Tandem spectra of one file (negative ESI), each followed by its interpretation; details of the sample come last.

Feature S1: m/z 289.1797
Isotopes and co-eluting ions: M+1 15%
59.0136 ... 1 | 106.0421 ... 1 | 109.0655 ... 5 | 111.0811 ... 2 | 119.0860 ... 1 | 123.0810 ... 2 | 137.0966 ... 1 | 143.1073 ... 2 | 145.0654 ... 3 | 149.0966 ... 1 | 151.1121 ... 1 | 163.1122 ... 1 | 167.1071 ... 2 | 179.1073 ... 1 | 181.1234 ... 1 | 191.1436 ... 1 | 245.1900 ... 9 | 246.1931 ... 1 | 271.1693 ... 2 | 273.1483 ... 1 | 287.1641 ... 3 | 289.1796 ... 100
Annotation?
Ion formula C18H25O3-; adduct and structure open. Confidence 1.00. Retention time: 4.0 min. Energy setting: 30.
Peaks: m/z 59.0136 C2H3O2- | m/z 109.0655 C7H9O- | m/z 111.0811 C7H11O- | m/z 119.0860 C9H11- | m/z 123.0810 C8H11O- | m/z 137.0966 C9H13O- | m/z 143.1073 C8H15O2- | m/z 145.0654 C10H9O- | m/z 149.0966 C10H13O- | m/z 151.1121 C10H15O- | m/z 163.1122 C11H15O- | m/z 167.1071 C10H15O2- | m/z 179.1073 C11H15O2- | m/z 181.1234 C11H17O2- | m/z 191.1436 C13H19O- loss of C5H6O2 | m/z 245.1900 C17H25O- loss of CO2 | m/z 271.1693 C18H23O2- loss of H2O | m/z 273.1483 C17H21O3- loss of CH4 | m/z 289.1796 precursor

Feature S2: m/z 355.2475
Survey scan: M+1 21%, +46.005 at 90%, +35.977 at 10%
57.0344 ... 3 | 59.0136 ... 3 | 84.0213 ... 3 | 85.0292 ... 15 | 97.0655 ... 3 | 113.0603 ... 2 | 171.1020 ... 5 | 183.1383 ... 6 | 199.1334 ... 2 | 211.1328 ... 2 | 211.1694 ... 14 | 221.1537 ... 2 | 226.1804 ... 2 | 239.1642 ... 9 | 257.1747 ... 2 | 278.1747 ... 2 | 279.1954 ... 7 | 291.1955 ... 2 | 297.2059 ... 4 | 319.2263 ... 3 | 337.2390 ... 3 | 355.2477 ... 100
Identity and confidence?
C20H35O5-; most likely C20H36O5 as [M-H]-. No structure assigned. Confidence 0.98. Retention time: 4.0 min. Energy setting: 30.
Peaks: m/z 57.0344 C3H5O- | m/z 59.0136 C2H3O2- | m/z 85.0292 C4H5O2- | m/z 97.0655 C6H9O- | m/z 113.0603 C6H9O2- | m/z 171.1020 C9H15O3- | m/z 183.1383 C11H19O2- | m/z 199.1334 C11H19O3- | m/z 211.1328 C12H19O3- | m/z 211.1694 C13H23O2- | m/z 221.1537 C14H21O2- | m/z 239.1642 C14H23O3- | m/z 257.1747 C14H25O4- loss of C6H10O | m/z 279.1954 C17H27O3- loss of C3H8O2 | m/z 291.1955 C18H27O3- loss of C2H8O2 | m/z 297.2059 C17H29O4- loss of C3H6O | m/z 319.2263 C20H31O3- loss of 2 H2O | m/z 355.2477 precursor

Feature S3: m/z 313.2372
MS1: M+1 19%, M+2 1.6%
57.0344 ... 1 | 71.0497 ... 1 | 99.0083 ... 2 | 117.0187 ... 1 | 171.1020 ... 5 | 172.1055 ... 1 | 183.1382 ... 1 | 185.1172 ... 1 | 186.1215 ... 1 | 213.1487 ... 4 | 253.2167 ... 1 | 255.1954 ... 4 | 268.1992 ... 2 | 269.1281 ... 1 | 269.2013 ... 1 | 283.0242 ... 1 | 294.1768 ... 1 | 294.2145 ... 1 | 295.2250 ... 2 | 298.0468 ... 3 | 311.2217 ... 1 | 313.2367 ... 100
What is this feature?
Ion formula C18H33O4-; adduct and structure open. Confidence 1.00. Retention time: 4.0 min. Energy setting: 30.
Peaks: m/z 57.0344 C3H5O- | m/z 71.0497 C4H7O- | m/z 99.0083 C4H3O3- | m/z 117.0187 C4H5O4- | m/z 171.1020 C9H15O3- | m/z 183.1382 C11H19O2- | m/z 185.1172 C10H17O3- | m/z 213.1487 C12H21O3- | m/z 253.2167 C16H29O2- loss of C2H4O2 | m/z 255.1954 C15H27O3- loss of C3H6O | m/z 313.2367 precursor

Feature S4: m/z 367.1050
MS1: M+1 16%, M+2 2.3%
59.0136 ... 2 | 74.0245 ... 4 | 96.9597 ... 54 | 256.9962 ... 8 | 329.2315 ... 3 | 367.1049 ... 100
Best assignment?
C14H23O9S-; most likely C14H24O9S as [M-H]-. No structure assigned. Confidence 0.98. Retention time: 4.0 min. Energy setting: 30.
Peaks: m/z 59.0136 C2H3O2- | m/z 96.9597 HO4S- | m/z 256.9962 C6H9O9S- | m/z 367.1049 precursor

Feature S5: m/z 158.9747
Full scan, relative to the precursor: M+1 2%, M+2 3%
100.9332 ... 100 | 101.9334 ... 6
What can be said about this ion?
Unknown. Retention time: 4.0 min. Energy setting: 30.

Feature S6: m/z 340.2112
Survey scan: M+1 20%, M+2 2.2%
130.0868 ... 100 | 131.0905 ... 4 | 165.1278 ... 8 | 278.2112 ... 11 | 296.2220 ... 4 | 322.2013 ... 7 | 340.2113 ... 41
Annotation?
C18H30NO5-; most likely C18H31NO5 as [M-H]-. No structure assigned. Likely class: Carboxylic acids and derivatives. Confidence 0.99. Retention time: 4.0 min. Energy setting: 30.
Peaks: m/z 130.0868 C6H12NO2- | m/z 165.1278 C11H17O- | m/z 278.2112 C17H28NO2- loss of CH2O3 | m/z 296.2220 C17H30NO3- loss of CO2 | m/z 322.2013 C18H28NO4- loss of H2O | m/z 340.2113 precursor

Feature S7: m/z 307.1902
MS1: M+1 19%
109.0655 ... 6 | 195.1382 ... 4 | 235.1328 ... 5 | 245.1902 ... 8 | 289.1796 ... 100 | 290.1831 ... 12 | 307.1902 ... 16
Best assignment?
Ion formula C18H27O4-; adduct and structure open. Confidence 1.00. Retention time: 4.0 min. Energy setting: 30.
Peaks: m/z 109.0655 C7H9O- | m/z 195.1382 C12H19O2- | m/z 235.1328 C14H19O3- loss of C4H8O | m/z 245.1902 C17H25O- loss of CH2O3 | m/z 289.1796 C18H25O3- loss of H2O | m/z 307.1902 precursor

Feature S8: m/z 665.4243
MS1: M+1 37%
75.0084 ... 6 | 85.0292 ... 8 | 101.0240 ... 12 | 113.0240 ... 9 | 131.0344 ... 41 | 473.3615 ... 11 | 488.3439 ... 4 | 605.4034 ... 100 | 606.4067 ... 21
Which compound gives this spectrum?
Ion formula C37H61O10-; adduct and structure open. Confidence 0.93. Retention time: 4.0 min. Energy setting: 30.
Peaks: m/z 75.0084 C2H3O3- | m/z 85.0292 C4H5O2- | m/z 101.0240 C4H5O3- | m/z 113.0240 C5H5O3- | m/z 131.0344 C5H7O4- | m/z 473.3615 C30H49O4- | m/z 605.4034 C35H57O8- loss of C2H4O2

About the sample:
Organism or sample type: Medicago sativa (alfalfa silage)
Acquired on: Thermo Orbitrap Exploris 120
Study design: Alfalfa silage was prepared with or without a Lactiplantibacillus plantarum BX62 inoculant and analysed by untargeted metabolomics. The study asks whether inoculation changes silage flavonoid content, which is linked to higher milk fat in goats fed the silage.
Run details: method: negative mode; material: alfalfa silage; treatment: no inoculation (water spray control); factor: No inoculation; chromatography: Reversed phase; Phenomenex Kinetex HILIC (50 x 2.1 mm, 2.6 μm)
Title: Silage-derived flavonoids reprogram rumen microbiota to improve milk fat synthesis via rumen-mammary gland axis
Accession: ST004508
